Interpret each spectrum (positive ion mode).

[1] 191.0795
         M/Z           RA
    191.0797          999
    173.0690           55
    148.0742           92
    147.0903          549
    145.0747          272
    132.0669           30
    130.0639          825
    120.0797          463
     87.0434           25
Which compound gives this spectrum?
Ion C10H11N2O2+, likely [M+H]+ of C10H10N2O2; structure open. Confidence 0.79. It comes off at 2.3 min.
Chance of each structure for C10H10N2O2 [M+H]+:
- 1H-indol-3-ylmethylcarbamic acid, O=C(O)NCc1c[nH]c2ccccc12 0.07
- 7-amino-1,3a,4,8b-tetrahydroindeno[1,2-d][1,3]oxazol-2-one, Nc1ccc2c(c1)C1NC(=O)OC1C2 0.06
- NC(=O)OCc1c[nH]c2ccccc12 (in silico) 0.05
- O=C1NC2CCc3ccncc3C2O1 0.04
- not listed 0.78
Annotated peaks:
- 191.0797: C10H11N2O2+ precursor
- 173.0690: C10H9N2O+ loss of H2O
- 148.0742: C9H10NO+ loss of HNCO
- 147.0903: C9H11N2+ loss of CO2
- 145.0747: C9H9N2+ loss of CH2O2
- 130.0639: C9H8N+ loss of CH3NO2
- 120.0797: C8H10N+ loss of C2HNO2

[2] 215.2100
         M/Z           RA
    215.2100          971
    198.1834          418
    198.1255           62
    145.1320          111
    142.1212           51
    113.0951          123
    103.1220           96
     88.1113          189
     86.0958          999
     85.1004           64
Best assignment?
Ion C12H27N2O+, likely [M+H]+ of C12H26N2O; structure open. Confidence 0.96. It comes off at 2.3 min.
Annotated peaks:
- 215.2100: C12H27N2O+ precursor
- 198.1834: C12H24NO+ loss of NH3
- 145.1320: C7H17N2O+ loss of C5H10
- 142.1212: C8H16NO+ loss of C4H11N
- 113.0951: C7H13O+
- 103.1220: C5H15N2+
- 88.1113: C5H14N+
- 86.0958: C5H12N+
- 85.1004: C6H13+

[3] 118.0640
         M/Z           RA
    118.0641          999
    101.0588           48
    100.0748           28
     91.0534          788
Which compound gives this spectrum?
Composition C8H8N+; not identified further. Confidence 1.00. It comes off at 2.4 min.
Annotated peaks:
- 118.0641: C8H8N+ precursor
- 91.0534: C7H7+ loss of HCN

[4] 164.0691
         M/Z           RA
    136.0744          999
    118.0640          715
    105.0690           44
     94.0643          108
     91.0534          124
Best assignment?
Ion C9H10NO2+, likely [M+H]+ of C9H9NO2; structure open. Confidence 0.98. It comes off at 2.5 min.
Chance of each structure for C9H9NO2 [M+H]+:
- 5-prop-2-enylpyridine-2-carboxylic acid, C=CCc1ccc(C(=O)O)nc1 0.16
- not listed 0.84
Annotated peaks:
- 136.0744: C8H10NO+ loss of CO
- 118.0640: C8H8N+ loss of CH2O2
- 105.0690: C8H9+ loss of CHNO2
- 94.0643: C6H8N+ loss of C3H2O2
- 91.0534: C7H7+ loss of C2H3NO2

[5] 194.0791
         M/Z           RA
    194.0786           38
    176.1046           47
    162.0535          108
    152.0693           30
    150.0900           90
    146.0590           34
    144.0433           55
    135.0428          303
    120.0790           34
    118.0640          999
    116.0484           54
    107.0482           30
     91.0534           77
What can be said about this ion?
Ion C10H12NO3+, likely [M+H]+ of C10H11NO3; structure open. Confidence 0.94. It comes off at 2.6 min.
Annotated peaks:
- 194.0786: C10H12NO3+ precursor
- 162.0535: C9H8NO2+ loss of CH4O
- 150.0900: C9H12NO+ loss of CO2
- 144.0433: C9H6NO+ loss of CH6O2
- 135.0428: C8H7O2+ loss of C2H5NO
- 118.0640: C8H8N+ loss of C2H4O3
- 116.0484: C8H6N+ loss of C2H6O3
- 91.0534: C7H7+

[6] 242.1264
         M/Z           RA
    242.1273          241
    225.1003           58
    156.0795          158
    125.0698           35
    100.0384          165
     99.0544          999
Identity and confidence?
Ion C14H16N3O+, likely [M+H]+ of C14H15N3O; structure open. Confidence 0.87. It comes off at 2.7 min.
Chance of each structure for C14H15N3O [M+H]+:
- NC(=O)C1=CNC(c2c[nH]c3ccccc23)CC1 (in silico) 0.19
- NC(=O)C1=CNC(c2ccc3[nH]ccc3c2)CC1 (in silico) 0.04
- not listed 0.77
Annotated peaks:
- 242.1273: C14H16N3O+ precursor
- 225.1003: C14H13N2O+ loss of NH3
- 156.0795: C11H10N+ loss of C3H6N2O
- 99.0544: C4H7N2O+

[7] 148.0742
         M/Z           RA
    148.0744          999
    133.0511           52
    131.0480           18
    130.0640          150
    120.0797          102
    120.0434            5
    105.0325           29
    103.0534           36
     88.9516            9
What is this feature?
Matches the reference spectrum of 3-methyl-2-oxindole. Formula C9H9NO, ion [M+H]+, structure CC1C(=O)Nc2ccccc21. The isomer Cc1c(O)[nH]c2ccccc12 fits about as well. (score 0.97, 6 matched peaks). It comes off at 3.0 min.
Annotated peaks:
- 148.0744: C9H10NO+ precursor
- 133.0511: C8H7NO+•
- 131.0480: C9H7O+ loss of NH3
- 130.0640: C9H8N+ loss of H2O
- 120.0797: C8H10N+ loss of CO
- 105.0325: C7H5O+ loss of C2H5N
- 103.0534: C8H7+ loss of CH3NO

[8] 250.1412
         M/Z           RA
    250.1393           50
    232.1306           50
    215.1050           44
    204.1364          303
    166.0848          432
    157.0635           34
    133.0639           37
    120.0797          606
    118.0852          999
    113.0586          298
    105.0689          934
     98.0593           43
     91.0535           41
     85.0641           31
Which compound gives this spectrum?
Composition C14H20NO3+; not identified further. Confidence 1.00. It comes off at 3.2 min.
Annotated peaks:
- 250.1393: C14H20NO3+ precursor
- 232.1306: C14H18NO2+ loss of H2O
- 215.1050: C14H15O2+ loss of H2O + NH3
- 204.1364: C13H18NO+ loss of CH2O2
- 166.0848: C9H12NO2+ loss of C5H8O
- 120.0797: C8H10N+
- 118.0852: C5H12NO2+
- 113.0586: C6H9O2+
- 105.0689: C8H9+
- 98.0593: C5H8NO+
- 91.0535: C7H7+

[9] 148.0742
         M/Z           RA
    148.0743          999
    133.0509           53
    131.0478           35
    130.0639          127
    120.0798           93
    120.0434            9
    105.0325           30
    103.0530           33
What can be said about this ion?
[M+H]+, C9H9NO, CC1C(=O)Nc2ccccc21, 3-methyl-2-oxindole [level 2] Could also be Cc1c(O)[nH]c2ccccc12. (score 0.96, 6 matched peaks). It comes off at 3.9 min.
Annotated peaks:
- 148.0743: C9H10NO+ precursor
- 133.0509: C8H7NO+•
- 131.0478: C9H7O+ loss of NH3
- 130.0639: C9H8N+ loss of H2O
- 120.0798: C8H10N+ loss of CO
- 105.0325: C7H5O+ loss of C2H5N
- 103.0530: C8H7+ loss of CH3NO

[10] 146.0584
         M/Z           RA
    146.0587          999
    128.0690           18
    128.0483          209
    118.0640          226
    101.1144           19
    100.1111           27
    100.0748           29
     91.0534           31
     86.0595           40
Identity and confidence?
Composition C9H8NO+; not identified further. Confidence 1.00. It comes off at 3.9 min.
Annotated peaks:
- 146.0587: C9H8NO+ precursor
- 128.0483: C9H6N+ loss of H2O
- 118.0640: C8H8N+ loss of CO
- 91.0534: C7H7+ loss of C2HNO

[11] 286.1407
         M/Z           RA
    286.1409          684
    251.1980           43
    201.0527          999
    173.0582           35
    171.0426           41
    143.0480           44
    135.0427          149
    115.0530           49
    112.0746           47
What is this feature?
Composition C17H20NO3+; not identified further. Class: Benzodioxoles. Confidence 1.00. It comes off at 4.3 min.
Annotated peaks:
- 286.1409: C17H20NO3+ precursor
- 201.0527: C12H9O3+ loss of C5H11N
- 171.0426: C11H7O2+
- 143.0480: C10H7O+
- 135.0427: C8H7O2+
- 115.0530: C9H7+
- 112.0746: C6H10NO+

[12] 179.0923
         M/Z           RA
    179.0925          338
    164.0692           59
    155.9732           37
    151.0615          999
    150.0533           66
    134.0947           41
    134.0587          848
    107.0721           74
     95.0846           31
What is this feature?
No confident match or formula. It comes off at 4.3 min.

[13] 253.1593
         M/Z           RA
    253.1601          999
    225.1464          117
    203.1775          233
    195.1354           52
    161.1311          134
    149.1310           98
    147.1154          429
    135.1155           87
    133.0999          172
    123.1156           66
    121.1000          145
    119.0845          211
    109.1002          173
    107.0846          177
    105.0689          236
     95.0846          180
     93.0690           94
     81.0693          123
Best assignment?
Ion formula probably C15H25OS+. Confidence 0.58. It comes off at 4.4 min.
Annotated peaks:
- 253.1601: C15H25OS+ precursor
- 203.1775: C15H23+ loss of H2OS
- 161.1311: C12H17+ loss of C3H8OS
- 149.1310: C11H17+
- 147.1154: C11H15+
- 135.1155: C10H15+
- 133.0999: C10H13+
- 123.1156: C9H15+
- 121.1000: C9H13+
- 119.0845: C9H11+
- 109.1002: C8H13+
- 107.0846: C8H11+
- 105.0689: C8H9+
- 95.0846: C7H11+
- 93.0690: C7H9+
- 81.0693: C6H9+

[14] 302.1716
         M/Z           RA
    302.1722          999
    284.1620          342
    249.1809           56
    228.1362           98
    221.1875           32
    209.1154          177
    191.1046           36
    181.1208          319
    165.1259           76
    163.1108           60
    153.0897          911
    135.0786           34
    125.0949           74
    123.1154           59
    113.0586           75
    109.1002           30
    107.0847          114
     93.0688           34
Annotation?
Composition C18H24NO3+; not identified further. Confidence 0.99. It comes off at 4.4 min.
Annotated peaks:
- 302.1722: C18H24NO3+ precursor
- 284.1620: C18H22NO2+ loss of H2O
- 228.1362: C15H18NO+ loss of C3H6O2
- 209.1154: C12H17O3+ loss of C6H7N
- 181.1208: C11H17O2+
- 165.1259: C11H17O+
- 163.1108: C11H15O+
- 153.0897: C9H13O2+
- 125.0949: C8H13O+
- 123.1154: C9H15+
- 113.0586: C6H9O2+
- 107.0847: C8H11+

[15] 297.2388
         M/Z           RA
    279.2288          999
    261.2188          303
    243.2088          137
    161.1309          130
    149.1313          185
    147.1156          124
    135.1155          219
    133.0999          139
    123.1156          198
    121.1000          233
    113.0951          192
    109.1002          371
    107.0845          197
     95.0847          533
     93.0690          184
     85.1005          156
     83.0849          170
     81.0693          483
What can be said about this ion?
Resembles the [M+H-H2O]+ spectrum of FA 18:2 (m/z 263.2369); the precursor differs by +H2O2. 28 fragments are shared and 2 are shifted. Ion formula C18H33O3+. Likely change: two hydroxyls across a double bond. The scaffold is a hypothesis. It comes off at 4.5 min.
Annotated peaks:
- 279.2288: C18H31O2+ loss of H2O
- 161.1309: C12H17+
- 149.1313: C11H17+
- 147.1156: C11H15+
- 135.1155: C10H15+
- 133.0999: C10H13+
- 123.1156: C9H15+
- 121.1000: C9H13+
- 113.0951: C7H13O+
- 109.1002: C8H13+
- 107.0845: C8H11+
- 95.0847: C7H11+
- 93.0690: C7H9+
- 85.1005: C6H13+
- 83.0849: C6H11+
- 81.0693: C6H9+

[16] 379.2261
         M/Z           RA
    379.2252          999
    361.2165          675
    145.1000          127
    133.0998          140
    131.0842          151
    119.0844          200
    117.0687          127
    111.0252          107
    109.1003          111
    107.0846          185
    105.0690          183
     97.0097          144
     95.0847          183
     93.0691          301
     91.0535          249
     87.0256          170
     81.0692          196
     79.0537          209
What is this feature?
Composition C22H35O3S+; not identified further. Confidence 0.91. It comes off at 4.8 min.
Annotated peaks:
- 379.2252: C22H35O3S+ precursor
- 361.2165: C22H33O2S+ loss of H2O
- 145.1000: C11H13+
- 133.0998: C10H13+
- 131.0842: C10H11+
- 119.0844: C9H11+
- 117.0687: C9H9+
- 111.0252: C6H7S+
- 109.1003: C8H13+
- 107.0846: C8H11+
- 105.0690: C8H9+
- 97.0097: C5H5S+
- 95.0847: C7H11+
- 93.0691: C7H9+
- 91.0535: C7H7+
- 87.0256: C4H7S+
- 81.0692: C6H9+
- 79.0537: C6H7+

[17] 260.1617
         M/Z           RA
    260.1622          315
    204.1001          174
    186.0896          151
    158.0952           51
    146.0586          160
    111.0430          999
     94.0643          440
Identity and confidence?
Composition C16H22NO2+; not identified further. Confidence 0.99. It comes off at 4.9 min.
Annotated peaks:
- 260.1622: C16H22NO2+ precursor
- 204.1001: C12H14NO2+ loss of C4H8
- 186.0896: C12H12NO+ loss of C4H10O
- 158.0952: C11H12N+
- 146.0586: C9H8NO+
- 111.0430: C6H7O2+
- 94.0643: C6H8N+

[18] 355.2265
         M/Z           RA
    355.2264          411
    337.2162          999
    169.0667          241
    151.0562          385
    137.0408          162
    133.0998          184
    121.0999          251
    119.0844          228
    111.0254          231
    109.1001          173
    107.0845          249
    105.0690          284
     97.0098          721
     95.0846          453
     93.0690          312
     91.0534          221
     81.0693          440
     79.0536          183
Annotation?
Composition C20H35O3S+; not identified further. Confidence 0.90. It comes off at 5.0 min.
Annotated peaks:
- 355.2264: C20H35O3S+ precursor
- 337.2162: C20H33O2S+ loss of H2O
- 169.0667: C9H13OS+
- 151.0562: C9H11S+
- 137.0408: C8H9S+
- 133.0998: C10H13+
- 121.0999: C9H13+
- 119.0844: C9H11+
- 111.0254: C6H7S+
- 109.1001: C8H13+
- 107.0845: C8H11+
- 105.0690: C8H9+
- 97.0098: C5H5S+
- 95.0846: C7H11+
- 93.0690: C7H9+
- 91.0534: C7H7+
- 81.0693: C6H9+
- 79.0536: C6H7+

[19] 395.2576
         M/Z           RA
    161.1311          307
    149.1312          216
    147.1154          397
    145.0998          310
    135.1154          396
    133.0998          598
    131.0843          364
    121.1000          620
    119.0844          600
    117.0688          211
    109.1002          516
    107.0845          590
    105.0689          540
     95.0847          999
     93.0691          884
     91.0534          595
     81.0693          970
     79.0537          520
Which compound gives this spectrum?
Ion formula probably C23H39O3S+. Confidence 0.69. It comes off at 5.1 min.
Annotated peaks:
- 161.1311: C12H17+
- 149.1312: C11H17+
- 147.1154: C11H15+
- 145.0998: C11H13+
- 135.1154: C10H15+
- 133.0998: C10H13+
- 131.0843: C10H11+
- 121.1000: C9H13+
- 119.0844: C9H11+
- 117.0688: C9H9+
- 109.1002: C8H13+
- 107.0845: C8H11+
- 105.0689: C8H9+
- 95.0847: C7H11+
- 93.0691: C7H9+
- 91.0534: C7H7+
- 81.0693: C6H9+
- 79.0537: C6H7+

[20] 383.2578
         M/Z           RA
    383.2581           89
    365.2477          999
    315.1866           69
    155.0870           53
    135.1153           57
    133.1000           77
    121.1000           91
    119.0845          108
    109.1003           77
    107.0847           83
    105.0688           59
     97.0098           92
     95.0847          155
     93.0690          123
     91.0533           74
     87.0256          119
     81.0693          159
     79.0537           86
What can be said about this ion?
Composition C22H39O3S+; not identified further. Confidence 0.96. It comes off at 5.2 min.
Annotated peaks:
- 383.2581: C22H39O3S+ precursor
- 365.2477: C22H37O2S+ loss of H2O
- 155.0870: C9H15S+
- 135.1153: C10H15+
- 133.1000: C10H13+
- 121.1000: C9H13+
- 119.0845: C9H11+
- 109.1003: C8H13+
- 107.0847: C8H11+
- 105.0688: C8H9+
- 97.0098: C5H5S+
- 95.0847: C7H11+
- 93.0690: C7H9+
- 91.0533: C7H7+
- 87.0256: C4H7S+
- 81.0693: C6H9+
- 79.0537: C6H7+

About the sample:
Organism: Homo sapiens
Acquired on: Q Exactive
Extract: methanol-water (1:1)
Method: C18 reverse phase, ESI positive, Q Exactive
Clinical group: no disease reported
Material: tooth powder
Study: phase2 1000 teeth
